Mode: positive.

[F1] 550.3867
550.389  414 "C28H57NO7P+ precursor"
533.279  3633
396.303  356
184.073  10000 "C5H15NO4P+"
176.991  258
133.086  359
104.107  4297 "C5H14NO+"
97.102  401 "C7H13+"
92.100  1794
89.060  671
86.097  336
81.070  427 "C6H9+"
71.086  264
Assignment: [M+H]+ of LPC 20:1, C28H56NO7P (rule-based lipid annotation). Eluted at 788 s.

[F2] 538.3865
538.387  1012 "C27H57NO7P+ precursor"
520.376  342
516.116  170
448.481  186
353.304  640
300.977  198
222.181  168
185.861  143
185.077  656
184.073  10000 "C5H15NO4P+"
104.107  4463 "C5H14NO+"
89.060  185
86.097  611 "C5H12N+"
80.948  198
74.876  131
Assignment: [M+H]+ of LPC 19:0, C27H56NO7P (rule-based lipid annotation). Eluted at 802 s.

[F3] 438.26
421.360  442
420.307  131
420.253  121
383.308  677
377.207  132
323.256  123
298.245  2334
297.242  10000
266.247  517
223.205  468
216.062  140
205.195  249
155.010  587 "C3H8O5P+"
138.072  117
137.068  1758
135.117  123
109.102  134
89.060  105
62.061  1089 "C2H8NO+"
Assignment: [M+H]+ of LPE 15:1, C20H40NO7P (rule-based lipid annotation). Eluted at 803 s.

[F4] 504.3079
504.303  646
487.298  374
486.296  892
445.267  323
314.277  2131
313.274  318
279.032  221
185.077  403
184.073  10000 "C5H15NO4P+"
138.126  222
133.086  775
105.111  191
104.107  7397 "C5H14NO+"
95.086  260
89.060  1377
86.097  740 "C5H12N+"
81.070  266
80.948  237
73.029  338
71.086  191
Assignment: Level 3: LPC 17:3 | C25H46NO7P | [M+H]+. Eluted at 804 s.

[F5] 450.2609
310.245  2308
309.242  10000
298.136  687
297.134  452
279.251  386
278.248  1387 "C18H32NO+"
235.206  1428 "C16H27O+"
218.198  464
217.195  3015
216.063  619 "C5H15NO6P+"
198.053  402 "C5H13NO5P+"
173.021  686 "C3H10O6P+"
161.132  385
155.010  821 "C3H8O5P+"
151.148  574 "C11H19+"
135.117  638 "C10H15+"
134.068  1561
133.101  1007 "C10H13+"
133.065  2390 "C9H9O+"
129.055  2419 "C6H9O3+"
121.101  619 "C9H13+"
119.086  412 "C9H11+"
109.101  578 "C8H13+"
98.985  463 "H4O4P+"
95.086  1288 "C7H11+"
81.070  685 "C6H9+"
67.055  456 "C5H7+"
62.061  3435 "C2H8NO+"
Assignment: Fragments are those of a lysophosphatidylethanolamine. Mass fits LPE 16:2, C21H40NO7P, as [M+H]+. Eluted at 808 s.

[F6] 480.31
480.313  155 "C23H47NO7P+ precursor"
476.225  101
453.214  146
435.205  9155
419.238  412
405.194  848
387.183  621
353.163  597
341.268  750
335.152  1359
326.276  564
325.272  1508
317.142  166
251.234  103
233.190  112
185.076  709
184.073  10000 "C5H15NO4P+"
168.078  114
155.010  536 "C3H8O5P+"
104.107  539 "C5H14NO+"
95.086  124
92.107  102
86.097  185
Assignment: Fragments are those of a lysophosphatidylcholine. Mass fits LPC 15:1, C23H46NO7P, as [M+H]+. Eluted at 813 s.

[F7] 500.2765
360.260  2832
359.257  8545
300.261  2235
299.258  10000
201.164  1044 "C15H21+"
185.132  696 "C14H17+"
173.132  708 "C13H17+"
159.117  1364 "C12H15+"
147.117  826 "C11H15+"
145.101  1233 "C11H13+"
133.101  1192 "C10H13+"
131.086  2142 "C10H11+"
129.055  1716 "C6H9O3+"
121.101  1454 "C9H13+"
119.086  2015 "C9H11+"
117.070  1453 "C9H9+"
109.101  1026 "C8H13+"
107.086  1748 "C8H11+"
105.070  1328 "C8H9+"
104.071  6396 "C4H10NO2+"
97.065  684 "C6H9O+"
95.086  2603 "C7H11+"
93.070  2595 "C7H9+"
91.055  2360 "C7H7+"
88.040  1383 "C3H6NO2+"
81.070  2101 "C6H9+"
79.055  1360 "C6H7+"
67.055  1805 "C5H7+"
Assignment: lysophosphatidylethanolamine; LPE 20:5; C25H42NO7P; [M+H]+. Eluted at 824 s.

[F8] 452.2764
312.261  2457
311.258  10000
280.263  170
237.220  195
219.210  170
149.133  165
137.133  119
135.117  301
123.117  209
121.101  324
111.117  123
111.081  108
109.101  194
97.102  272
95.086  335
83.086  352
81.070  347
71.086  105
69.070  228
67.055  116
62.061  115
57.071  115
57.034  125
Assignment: [M+H]+ of LPE 16:1, C21H42NO7P (rule-based lipid annotation). Eluted at 846 s.

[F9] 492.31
492.308  1741 "C24H47NO7P+ precursor"
475.299  454
474.298  865 "C24H45NO6P+ (H2O lost)"
449.226  616
432.220  576
419.235  444
390.303  503 "C24H40NO3+"
363.169  798
323.258  195
268.169  191
259.163  1328
237.169  508
230.095  1068 "C10H17NO3P+"
229.087  199
195.003  485
186.105  779
185.098  1354
185.077  555
184.073  10000 "C5H15NO4P+"
145.061  3064
123.011  373
119.086  397
105.111  442
104.107  6997 "C5H14NO+"
99.056  1115
86.097  612 "C5H12N+"
85.029  220
72.081  221
Assignment: [M+H]+ of LPC 16:2, C24H46NO7P (rule-based lipid annotation). The chain is known only by its carbons and double bonds. Eluted at 852 s.

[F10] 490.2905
490.291  337 "C22H46NNaO7P+ precursor"
432.218  1799
431.216  8740
402.767  237
350.278  206
349.271  867
335.258  190
300.261  227
285.242  261
250.816  187
146.982  1709 "C2H5NaO4P+"
121.101  174
109.066  156
105.111  387
104.107  10000 "C5H14NO+"
95.086  345
92.100  359
89.060  264
86.097  1312 "C5H12N+"
81.070  179
80.948  176
73.029  286
69.071  194
62.061  302
58.066  734
Assignment: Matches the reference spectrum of LPC 14:0: C22H46NO7P, ion [M+Na]+. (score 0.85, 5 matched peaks). Eluted at 854 s.

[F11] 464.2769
420.220  384
385.292  2539
324.259  2462
323.257  10000
292.263  630
274.191  282
249.221  1393 "C17H29O+"
231.210  1633
216.063  491 "C5H15NO6P+"
175.148  334
173.021  467 "C3H10O6P+"
168.078  1472 "C9H12O3+•"
155.010  507 "C3H8O5P+"
135.116  473 "C10H15+"
133.101  544 "C10H13+"
129.054  2109 "C6H9O3+"
121.101  560 "C9H13+"
109.101  1626 "C8H13+"
107.086  365
105.070  310
98.984  399
95.086  1157 "C7H11+"
89.060  303
83.086  525 "C6H11+"
81.071  486 "C6H9+"
69.071  379
62.061  3333 "C2H8NO+"
58.066  513 "C3H8N+"
Assignment: [M+H]+ of LPE 17:2, C22H42NO7P (rule-based lipid annotation). Eluted at 855 s.

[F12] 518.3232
518.330  476 "C26H49NO7P+ precursor"
500.315  518 "C26H47NO6P+ (H2O lost)"
476.245  309
475.243  1266
459.281  482
435.183  486
377.267  262
355.284  441
325.273  663
258.109  101
195.003  1560
185.077  621
184.073  10000 "C5H15NO4P+"
176.992  227
164.007  104
145.049  1161 "C6H9O4+"
105.110  225
104.107  6147 "C5H14NO+"
86.097  675 "C5H12N+"
81.070  100
69.046  119
60.081  106
Assignment: [M+H]+ of LPC 18:3, C26H48NO7P (rule-based lipid annotation). Eluted at 864 s.

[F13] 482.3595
482.362  1635 "C24H53NO6P+ precursor"
341.269  239
311.258  175
185.077  321
184.073  5654 "C5H15NO4P+"
155.010  183
125.000  275 "C2H6O4P+"
105.111  489
104.107  10000 "C5H14NO+"
95.086  121
86.097  584 "C5H12N+"
62.061  193
60.081  225 "C3H10N+"
Assignment: [M+H]+ of LPC O-16:0, C24H52NO6P; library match, given at the level the spectrum supports. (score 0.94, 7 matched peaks). Eluted at 869 s.

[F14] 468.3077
468.307  921 "C22H47NO7P+ precursor"
451.301  122
450.297  659
326.305  589 "C20H40NO2+"
314.276  354
313.273  1169
312.261  1549
311.257  365
285.241  109
258.110  106
185.077  515
184.073  10000 "C5H15NO4P+"
155.010  449 "C3H8O5P+"
133.086  204
109.101  122
105.111  323
104.107  7407 "C5H14NO+"
95.086  115
89.060  413 "C4H9O2+"
86.097  639 "C5H12N+"
83.086  225
71.086  195
58.066  858 "C3H8N+"
57.071  234
Assignment: Fragments are those of a lysophosphatidylcholine. Mass fits LPC 14:0, C22H46NO7P, as [M+H]+. Eluted at 872 s.

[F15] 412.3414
412.342  9019 "C24H46NO4+ precursor"
353.270  234
269.173  203
184.073  933
177.112  231
173.021  213
157.050  150
149.133  180
144.102  186
139.111  165
135.117  140
133.086  1169
121.101  142
109.102  204
98.984  966
97.102  170
95.086  172
92.106  203
89.060  1823
86.032  203
85.102  198
85.029  10000 "C4H5O2+"
83.086  211
81.070  144
71.086  1025 "C5H11+"
69.071  161
60.082  1940 "C3H10N+"
57.071  526 "C4H9+"
Assignment: Lipid: CAR 17:1 (C24H45NO4, [M+H]+). Eluted at 872 s.

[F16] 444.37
444.368  10000 "C25H50NO5+ precursor"
302.268  336
300.261  306
278.919  179
205.107  238 "C9H17O5+"
193.201  173
179.221  178
177.113  339
145.049  1187 "C6H9O4+"
144.101  234 "C7H14NO2+"
133.086  1533
115.087  162
89.060  1403
85.029  3000 "C4H5O2+"
73.029  1818 "C3H5O2+"
Assignment: [M+H]+ of CAR 18:0;O, C25H49NO5 (rule-based lipid annotation). Only the carbons, unsaturation and extra oxygens of the chain are known. Eluted at 874 s.

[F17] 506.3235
506.329  241 "C25H49NO7P+ precursor"
488.312  303
463.243  317
313.274  533 "C19H37O3+"
195.003  1395
185.077  435
184.073  10000 "C5H15NO4P+"
176.992  127
145.061  264
133.086  116
125.000  124
105.111  174
104.107  2367 "C5H14NO+"
89.060  143
86.097  340
Assignment: lysophosphatidylcholine; LPC 17:2; C25H48NO7P; [M+H]+. The chain is known only by its carbons and double bonds. Eluted at 877 s.

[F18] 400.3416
400.341  7070 "C23H46NO4+ precursor"
342.271  336
341.268  1268
239.236  497
144.102  261 "C7H14NO2+"
95.086  110 "C7H11+"
86.032  384
85.029  10000 "C4H5O2+"
60.082  1350 "C3H10N+"
Assignment: [M+H]+ of CAR 16:0, C23H45NO4; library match, given at the level the spectrum supports. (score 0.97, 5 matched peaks). Eluted at 890 s.

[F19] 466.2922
385.292  201
326.276  2678
325.273  10000
313.273  668
312.260  681
311.258  3252
294.278  276
155.010  285
149.133  163
135.117  218
121.101  279
111.117  205
109.101  265
97.102  325
95.086  508 "C7H11+"
92.106  142
83.086  393
81.070  378
76.076  451 "C3H10NO+"
71.086  101
69.070  361
58.066  5127 "C3H8N+"
57.071  172
Assignment: [M+H]+ of LPE 17:1, C22H44NO7P (rule-based lipid annotation). Eluted at 896 s.

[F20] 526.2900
413.229  974
386.275  1432
385.273  4626
354.280  986 "C24H36NO+"
325.273  797
237.146  1279
184.073  1704 "C5H15NO4P+"
168.078  3062 "C5H15NO3P+"
159.116  523 "C12H15+"
145.101  780 "C11H13+"
133.101  710 "C10H13+"
131.086  780 "C10H11+"
129.070  566 "C10H9+"
121.101  711 "C9H13+"
119.086  967 "C9H11+"
107.086  917 "C8H11+"
105.070  654 "C8H9+"
104.107  1667 "C5H14NO+"
104.071  10000 "C4H10NO2+"
98.985  746 "H4O4P+"
95.086  934 "C7H11+"
93.070  1338 "C7H9+"
91.055  920 "C7H7+"
81.070  993 "C6H9+"
79.055  758 "C6H7+"
67.055  920 "C5H7+"
62.061  3682 "C2H8NO+"
56.050  641 "C3H6N+"
Assignment: Precursor ion composition C27H45NO7P+; no structure assigned. Eluted at 896 s.

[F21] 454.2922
314.277  2186
313.273  10000
300.260  573
299.257  2756
282.279  183
257.247  263
137.132  187
123.117  198
115.087  141
109.102  328
97.102  208
95.086  432 "C7H11+"
83.086  473 "C6H11+"
81.070  263
76.076  310
71.086  264
69.071  238
59.069  156
58.066  4702 "C3H8N+"
57.071  340
Assignment: LPE 16:0, C21H44NO7P, [M+H]+; lysophosphatidylethanolamine by its class-specific fragments. Eluted at 905 s.

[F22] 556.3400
556.339  1863 "C29H51NO7P+ precursor"
539.332  163
538.328  1090
498.256  214
399.214  456
395.263  147
277.786  103
185.077  239
184.073  10000 "C5H15NO4P+"
149.023  158
146.117  106
133.086  427
125.000  145
118.087  145
105.110  131
104.107  7104 "C5H14NO+"
104.071  140
95.086  105
89.060  437
86.097  727 "C5H12N+"
Assignment: Fragments are those of a lysophosphatidylcholine. Mass fits LPC 21:5, C29H50NO7P, as [M+H]+. Eluted at 916 s.

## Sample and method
Source: Theonella swinhoei
Acquired on: Q Exactive
Preparation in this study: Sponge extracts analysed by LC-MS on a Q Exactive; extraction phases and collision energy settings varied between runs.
Study: Theonella swinhoei (white chemotype)
Repository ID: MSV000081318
